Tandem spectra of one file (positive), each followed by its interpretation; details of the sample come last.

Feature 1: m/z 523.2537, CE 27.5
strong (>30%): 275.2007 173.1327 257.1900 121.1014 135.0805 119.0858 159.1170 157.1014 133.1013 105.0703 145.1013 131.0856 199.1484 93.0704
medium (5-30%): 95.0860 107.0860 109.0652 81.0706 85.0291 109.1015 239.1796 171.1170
The ion is C27H39O10+.
Assigned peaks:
- 275.2007 = C18H27O2+
- 257.1900 = C18H25O+
- 239.1796 = C18H23+
- 199.1484 = C15H19+
- 173.1327 = C13H17+
- 171.1170 = C13H15+
- 159.1170 = C12H15+
- 157.1014 = C12H13+
- 145.1013 = C11H13+
- 135.0805 = C9H11O+
- 133.1013 = C10H13+
- 131.0856 = C10H11+
- 121.1014 = C9H13+
- 119.0858 = C9H11+
- 109.1015 = C8H13+
- 109.0652 = C7H9O+
- 107.0860 = C8H11+
- 105.0703 = C8H9+
- 95.0860 = C7H11+
- 93.0704 = C7H9+
- 85.0291 = C4H5O2+
- 81.0706 = C6H9+

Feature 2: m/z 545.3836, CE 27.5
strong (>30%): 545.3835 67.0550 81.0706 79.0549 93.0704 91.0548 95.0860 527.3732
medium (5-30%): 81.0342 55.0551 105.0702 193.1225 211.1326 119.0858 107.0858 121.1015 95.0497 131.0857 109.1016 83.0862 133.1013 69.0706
The ion is C33H53O6+.
Assigned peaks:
- 545.3835 = C33H53O6+ (precursor)
- 527.3732 = C33H51O5+ loss of H2O
- 211.1326 = C12H19O3+
- 193.1225 = C12H17O2+
- 133.1013 = C10H13+
- 131.0857 = C10H11+
- 121.1015 = C9H13+
- 119.0858 = C9H11+
- 109.1016 = C8H13+
- 107.0858 = C8H11+
- 105.0702 = C8H9+
- 95.0860 = C7H11+
- 95.0497 = C6H7O+
- 93.0704 = C7H9+
- 91.0548 = C7H7+
- 83.0862 = C6H11+
- 81.0706 = C6H9+
- 81.0342 = C5H5O+
- 79.0549 = C6H7+
- 69.0706 = C5H9+
- 67.0550 = C5H7+
- 55.0551 = C4H7+

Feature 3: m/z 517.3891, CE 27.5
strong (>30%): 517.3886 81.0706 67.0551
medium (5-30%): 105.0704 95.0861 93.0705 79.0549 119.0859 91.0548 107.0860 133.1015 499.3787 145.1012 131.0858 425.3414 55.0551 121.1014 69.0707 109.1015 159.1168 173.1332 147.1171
The ion is C32H53O5+.
Assigned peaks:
- 517.3886 = C32H53O5+ (precursor)
- 499.3787 = C32H51O4+ loss of H2O
- 425.3414 = C29H45O2+ loss of C3H8O3
- 173.1332 = C13H17+
- 159.1168 = C12H15+
- 147.1171 = C11H15+
- 145.1012 = C11H13+
- 133.1015 = C10H13+
- 131.0858 = C10H11+
- 121.1014 = C9H13+
- 119.0859 = C9H11+
- 109.1015 = C8H13+
- 107.0860 = C8H11+
- 105.0704 = C8H9+
- 95.0861 = C7H11+
- 93.0705 = C7H9+
- 91.0548 = C7H7+
- 81.0706 = C6H9+
- 79.0549 = C6H7+
- 69.0707 = C5H9+
- 67.0551 = C5H7+
- 55.0551 = C4H7+

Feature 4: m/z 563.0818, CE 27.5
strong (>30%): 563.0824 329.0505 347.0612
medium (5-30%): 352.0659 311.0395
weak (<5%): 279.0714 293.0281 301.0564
Not annotated.

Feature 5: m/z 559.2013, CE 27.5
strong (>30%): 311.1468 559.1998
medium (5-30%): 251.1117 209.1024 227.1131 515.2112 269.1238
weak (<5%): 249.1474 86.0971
No confident match or formula.

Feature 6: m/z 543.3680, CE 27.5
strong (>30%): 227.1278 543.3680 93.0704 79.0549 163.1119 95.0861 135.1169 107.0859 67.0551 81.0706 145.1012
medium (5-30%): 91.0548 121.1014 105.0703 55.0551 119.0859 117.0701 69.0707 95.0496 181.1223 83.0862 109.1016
The ion is C33H51O6+.
Assigned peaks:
- 543.3680 = C33H51O6+ (precursor)
- 227.1278 = C12H19O4+
- 181.1223 = C11H17O2+
- 163.1119 = C11H15O+
- 145.1012 = C11H13+
- 135.1169 = C10H15+
- 121.1014 = C9H13+
- 119.0859 = C9H11+
- 117.0701 = C9H9+
- 109.1016 = C8H13+
- 107.0859 = C8H11+
- 105.0703 = C8H9+
- 95.0861 = C7H11+
- 95.0496 = C6H7O+
- 93.0704 = C7H9+
- 91.0548 = C7H7+
- 83.0862 = C6H11+
- 81.0706 = C6H9+
- 79.0549 = C6H7+
- 69.0707 = C5H9+
- 67.0551 = C5H7+
- 55.0551 = C4H7+

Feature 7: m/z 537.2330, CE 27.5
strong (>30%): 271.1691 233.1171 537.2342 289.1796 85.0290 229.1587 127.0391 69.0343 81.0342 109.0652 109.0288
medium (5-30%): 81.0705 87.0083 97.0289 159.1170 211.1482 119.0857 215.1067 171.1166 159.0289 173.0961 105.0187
The ion is C27H37O11+.
Assigned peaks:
- 537.2342 = C27H37O11+ (precursor)
- 289.1796 = C18H25O3+
- 271.1691 = C18H23O2+
- 233.1171 = C14H17O3+
- 229.1587 = C16H21O+
- 215.1067 = C14H15O2+
- 211.1482 = C16H19+
- 173.0961 = C12H13O+
- 171.1166 = C13H15+
- 159.1170 = C12H15+
- 159.0289 = C6H7O5+
- 127.0391 = C6H7O3+
- 119.0857 = C9H11+
- 109.0652 = C7H9O+
- 109.0288 = C6H5O2+
- 105.0187 = C3H5O4+
- 97.0289 = C5H5O2+
- 87.0083 = C3H3O3+
- 85.0290 = C4H5O2+
- 81.0705 = C6H9+
- 81.0342 = C5H5O+
- 69.0343 = C4H5O+

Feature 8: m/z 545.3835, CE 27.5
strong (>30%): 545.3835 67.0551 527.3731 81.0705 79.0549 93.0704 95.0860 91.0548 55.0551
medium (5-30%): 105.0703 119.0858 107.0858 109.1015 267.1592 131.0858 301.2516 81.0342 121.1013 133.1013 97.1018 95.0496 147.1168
The ion is C33H53O6+.
Assigned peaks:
- 545.3835 = C33H53O6+ (precursor)
- 527.3731 = C33H51O5+ loss of H2O
- 267.1592 = C15H23O4+
- 147.1168 = C11H15+
- 133.1013 = C10H13+
- 131.0858 = C10H11+
- 121.1013 = C9H13+
- 119.0858 = C9H11+
- 109.1015 = C8H13+
- 107.0858 = C8H11+
- 105.0703 = C8H9+
- 97.1018 = C7H13+
- 95.0860 = C7H11+
- 95.0496 = C6H7O+
- 93.0704 = C7H9+
- 91.0548 = C7H7+
- 81.0705 = C6H9+
- 81.0342 = C5H5O+
- 79.0549 = C6H7+
- 67.0551 = C5H7+
- 55.0551 = C4H7+

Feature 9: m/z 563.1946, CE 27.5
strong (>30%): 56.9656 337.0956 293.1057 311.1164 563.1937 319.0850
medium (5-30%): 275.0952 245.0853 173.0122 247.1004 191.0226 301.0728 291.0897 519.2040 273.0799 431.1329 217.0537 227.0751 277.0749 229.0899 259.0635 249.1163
Not annotated.

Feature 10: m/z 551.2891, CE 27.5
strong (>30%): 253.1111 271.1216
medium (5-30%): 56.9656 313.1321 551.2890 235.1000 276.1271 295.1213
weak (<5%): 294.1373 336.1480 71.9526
Not annotated.

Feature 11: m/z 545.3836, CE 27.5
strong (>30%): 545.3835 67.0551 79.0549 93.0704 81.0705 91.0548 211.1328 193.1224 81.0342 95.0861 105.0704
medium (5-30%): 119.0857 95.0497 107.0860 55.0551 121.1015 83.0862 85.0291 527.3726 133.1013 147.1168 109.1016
The ion is C33H53O6+.
Assigned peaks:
- 545.3835 = C33H53O6+ (precursor)
- 211.1328 = C12H19O3+
- 193.1224 = C12H17O2+
- 147.1168 = C11H15+
- 133.1013 = C10H13+
- 121.1015 = C9H13+
- 119.0857 = C9H11+
- 109.1016 = C8H13+
- 107.0860 = C8H11+
- 105.0704 = C8H9+
- 95.0861 = C7H11+
- 95.0497 = C6H7O+
- 93.0704 = C7H9+
- 91.0548 = C7H7+
- 85.0291 = C4H5O2+
- 83.0862 = C6H11+
- 81.0705 = C6H9+
- 81.0342 = C5H5O+
- 79.0549 = C6H7+
- 67.0551 = C5H7+
- 55.0551 = C4H7+

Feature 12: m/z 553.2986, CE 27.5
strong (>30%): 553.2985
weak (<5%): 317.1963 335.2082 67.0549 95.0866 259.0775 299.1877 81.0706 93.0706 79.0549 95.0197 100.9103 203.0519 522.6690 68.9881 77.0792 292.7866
Unknown.

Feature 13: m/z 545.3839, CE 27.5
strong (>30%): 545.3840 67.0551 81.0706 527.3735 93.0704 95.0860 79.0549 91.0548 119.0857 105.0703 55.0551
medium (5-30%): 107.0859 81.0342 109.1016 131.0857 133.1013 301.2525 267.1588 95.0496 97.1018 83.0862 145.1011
The ion is C33H53O6+.
Assigned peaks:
- 545.3840 = C33H53O6+ (precursor)
- 527.3735 = C33H51O5+ loss of H2O
- 301.2525 = C21H33O+
- 267.1588 = C15H23O4+
- 145.1011 = C11H13+
- 133.1013 = C10H13+
- 131.0857 = C10H11+
- 119.0857 = C9H11+
- 109.1016 = C8H13+
- 107.0859 = C8H11+
- 105.0703 = C8H9+
- 97.1018 = C7H13+
- 95.0860 = C7H11+
- 95.0496 = C6H7O+
- 93.0704 = C7H9+
- 91.0548 = C7H7+
- 83.0862 = C6H11+
- 81.0706 = C6H9+
- 81.0342 = C5H5O+
- 79.0549 = C6H7+
- 67.0551 = C5H7+
- 55.0551 = C4H7+

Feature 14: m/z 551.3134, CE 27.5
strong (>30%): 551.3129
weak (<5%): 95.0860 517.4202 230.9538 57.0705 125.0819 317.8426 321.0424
No confident match or formula.

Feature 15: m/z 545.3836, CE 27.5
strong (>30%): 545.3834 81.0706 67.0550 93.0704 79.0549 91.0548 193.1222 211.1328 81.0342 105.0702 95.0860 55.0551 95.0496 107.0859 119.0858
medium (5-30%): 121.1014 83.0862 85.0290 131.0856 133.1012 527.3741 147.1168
The ion is C33H53O6+.
Assigned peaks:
- 545.3834 = C33H53O6+ (precursor)
- 527.3741 = C33H51O5+ loss of H2O
- 211.1328 = C12H19O3+
- 193.1222 = C12H17O2+
- 147.1168 = C11H15+
- 133.1012 = C10H13+
- 131.0856 = C10H11+
- 121.1014 = C9H13+
- 119.0858 = C9H11+
- 107.0859 = C8H11+
- 105.0702 = C8H9+
- 95.0860 = C7H11+
- 95.0496 = C6H7O+
- 93.0704 = C7H9+
- 91.0548 = C7H7+
- 85.0290 = C4H5O2+
- 83.0862 = C6H11+
- 81.0706 = C6H9+
- 81.0342 = C5H5O+
- 79.0549 = C6H7+
- 67.0550 = C5H7+
- 55.0551 = C4H7+

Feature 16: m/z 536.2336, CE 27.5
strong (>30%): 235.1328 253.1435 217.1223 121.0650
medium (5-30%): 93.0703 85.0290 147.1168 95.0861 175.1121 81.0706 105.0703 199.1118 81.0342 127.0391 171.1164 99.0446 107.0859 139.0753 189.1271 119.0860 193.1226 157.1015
The ion is C23H38NO13+.
Assigned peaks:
- 253.1435 = C14H21O4+
- 235.1328 = C14H19O3+
- 217.1223 = C14H17O2+
- 199.1118 = C14H15O+
- 193.1226 = C12H17O2+
- 189.1271 = C13H17O+
- 175.1121 = C12H15O+
- 171.1164 = C13H15+
- 157.1015 = C12H13+
- 147.1168 = C11H15+
- 139.0753 = C8H11O2+
- 127.0391 = C6H7O3+
- 121.0650 = C8H9O+
- 119.0860 = C9H11+
- 107.0859 = C8H11+
- 105.0703 = C8H9+
- 99.0446 = C5H7O2+
- 95.0861 = C7H11+
- 93.0703 = C7H9+
- 85.0290 = C4H5O2+
- 81.0706 = C6H9+
- 81.0342 = C5H5O+

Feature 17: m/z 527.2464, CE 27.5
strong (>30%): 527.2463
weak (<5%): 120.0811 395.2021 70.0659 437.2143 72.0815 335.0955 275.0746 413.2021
Unassigned.

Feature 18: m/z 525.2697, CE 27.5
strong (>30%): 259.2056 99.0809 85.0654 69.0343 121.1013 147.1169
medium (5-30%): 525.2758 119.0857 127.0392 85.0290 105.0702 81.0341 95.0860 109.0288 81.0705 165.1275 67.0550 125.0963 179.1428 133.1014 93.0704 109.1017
The ion is C27H41O10+.
Assigned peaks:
- 525.2758 = C27H41O10+ (precursor)
- 259.2056 = C18H27O+
- 179.1428 = C12H19O+
- 165.1275 = C11H17O+
- 147.1169 = C11H15+
- 133.1014 = C10H13+
- 127.0392 = C6H7O3+
- 125.0963 = C8H13O+
- 121.1013 = C9H13+
- 119.0857 = C9H11+
- 109.1017 = C8H13+
- 109.0288 = C6H5O2+
- 105.0702 = C8H9+
- 99.0809 = C6H11O+
- 95.0860 = C7H11+
- 93.0704 = C7H9+
- 85.0654 = C5H9O+
- 85.0290 = C4H5O2+
- 81.0705 = C6H9+
- 81.0341 = C5H5O+
- 69.0343 = C4H5O+
- 67.0550 = C5H7+

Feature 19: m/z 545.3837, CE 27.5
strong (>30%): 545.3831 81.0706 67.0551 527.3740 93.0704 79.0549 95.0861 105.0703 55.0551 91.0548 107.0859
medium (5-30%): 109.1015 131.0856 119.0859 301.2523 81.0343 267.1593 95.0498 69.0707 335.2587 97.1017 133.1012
The ion is C33H53O6+.
Assigned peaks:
- 545.3831 = C33H53O6+ (precursor)
- 527.3740 = C33H51O5+ loss of H2O
- 335.2587 = C21H35O3+
- 301.2523 = C21H33O+
- 267.1593 = C15H23O4+
- 133.1012 = C10H13+
- 131.0856 = C10H11+
- 119.0859 = C9H11+
- 109.1015 = C8H13+
- 107.0859 = C8H11+
- 105.0703 = C8H9+
- 97.1017 = C7H13+
- 95.0861 = C7H11+
- 95.0498 = C6H7O+
- 93.0704 = C7H9+
- 91.0548 = C7H7+
- 81.0706 = C6H9+
- 81.0343 = C5H5O+
- 79.0549 = C6H7+
- 69.0707 = C5H9+
- 67.0551 = C5H7+
- 55.0551 = C4H7+

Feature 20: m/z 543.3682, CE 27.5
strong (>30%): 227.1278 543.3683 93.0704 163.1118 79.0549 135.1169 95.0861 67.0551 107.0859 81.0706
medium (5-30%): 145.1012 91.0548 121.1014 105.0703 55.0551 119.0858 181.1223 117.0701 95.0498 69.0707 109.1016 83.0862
The ion is C33H51O6+.
Assigned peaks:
- 543.3683 = C33H51O6+ (precursor)
- 227.1278 = C12H19O4+
- 181.1223 = C11H17O2+
- 163.1118 = C11H15O+
- 145.1012 = C11H13+
- 135.1169 = C10H15+
- 121.1014 = C9H13+
- 119.0858 = C9H11+
- 117.0701 = C9H9+
- 109.1016 = C8H13+
- 107.0859 = C8H11+
- 105.0703 = C8H9+
- 95.0861 = C7H11+
- 95.0498 = C6H7O+
- 93.0704 = C7H9+
- 91.0548 = C7H7+
- 83.0862 = C6H11+
- 81.0706 = C6H9+
- 79.0549 = C6H7+
- 69.0707 = C5H9+
- 67.0551 = C5H7+
- 55.0551 = C4H7+

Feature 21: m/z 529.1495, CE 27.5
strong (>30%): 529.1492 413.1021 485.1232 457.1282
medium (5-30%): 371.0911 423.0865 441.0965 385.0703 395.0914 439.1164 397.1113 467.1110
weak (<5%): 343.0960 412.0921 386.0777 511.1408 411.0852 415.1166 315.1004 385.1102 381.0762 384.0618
Unknown.

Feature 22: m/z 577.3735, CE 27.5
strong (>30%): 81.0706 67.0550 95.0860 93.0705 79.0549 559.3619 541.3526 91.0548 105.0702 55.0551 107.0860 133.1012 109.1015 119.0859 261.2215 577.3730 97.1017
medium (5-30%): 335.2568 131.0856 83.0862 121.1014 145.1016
The ion is C33H53O8+.
Assigned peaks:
- 577.3730 = C33H53O8+ (precursor)
- 541.3526 = C33H49O6+ loss of 2 H2O
- 261.2215 = C18H29O+
- 145.1016 = C11H13+
- 133.1012 = C10H13+
- 131.0856 = C10H11+
- 121.1014 = C9H13+
- 119.0859 = C9H11+
- 109.1015 = C8H13+
- 107.0860 = C8H11+
- 105.0702 = C8H9+
- 97.1017 = C7H13+
- 95.0860 = C7H11+
- 93.0705 = C7H9+
- 91.0548 = C7H7+
- 83.0862 = C6H11+
- 81.0706 = C6H9+
- 79.0549 = C6H7+
- 67.0550 = C5H7+
- 55.0551 = C4H7+

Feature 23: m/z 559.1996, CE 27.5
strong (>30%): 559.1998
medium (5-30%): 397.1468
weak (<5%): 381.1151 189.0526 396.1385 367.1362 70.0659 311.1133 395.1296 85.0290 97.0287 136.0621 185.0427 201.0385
No annotation.

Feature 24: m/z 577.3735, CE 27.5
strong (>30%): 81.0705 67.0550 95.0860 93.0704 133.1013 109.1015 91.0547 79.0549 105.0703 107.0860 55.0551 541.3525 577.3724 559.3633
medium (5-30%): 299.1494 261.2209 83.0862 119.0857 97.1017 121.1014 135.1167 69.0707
The ion is C33H53O8+.
Assigned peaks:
- 577.3724 = C33H53O8+ (precursor)
- 559.3633 = C33H51O7+ loss of H2O
- 541.3525 = C33H49O6+ loss of 2 H2O
- 299.1494 = C15H23O6+
- 261.2209 = C18H29O+
- 135.1167 = C10H15+
- 133.1013 = C10H13+
- 121.1014 = C9H13+
- 119.0857 = C9H11+
- 109.1015 = C8H13+
- 107.0860 = C8H11+
- 105.0703 = C8H9+
- 97.1017 = C7H13+
- 95.0860 = C7H11+
- 93.0704 = C7H9+
- 91.0547 = C7H7+
- 83.0862 = C6H11+
- 81.0705 = C6H9+
- 79.0549 = C6H7+
- 69.0707 = C5H9+
- 67.0550 = C5H7+
- 55.0551 = C4H7+

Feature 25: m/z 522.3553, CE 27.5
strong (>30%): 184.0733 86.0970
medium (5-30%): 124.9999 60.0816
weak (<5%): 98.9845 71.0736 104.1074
Lipid: LPC 18:1 (C26H52NO7P, [M+H]+).
Assigned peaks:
- 184.0733 = C5H15NO4P+
- 124.9999 = C2H6O4P+
- 86.0970 = C5H12N+
- 60.0816 = C3H10N+

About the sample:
Source given for the study: Taraxacum mongolicum
Instrument: Q Exactive
Study: Reference metabolome of Taraxacum mongolicum, several tissues, redundant spectra removed
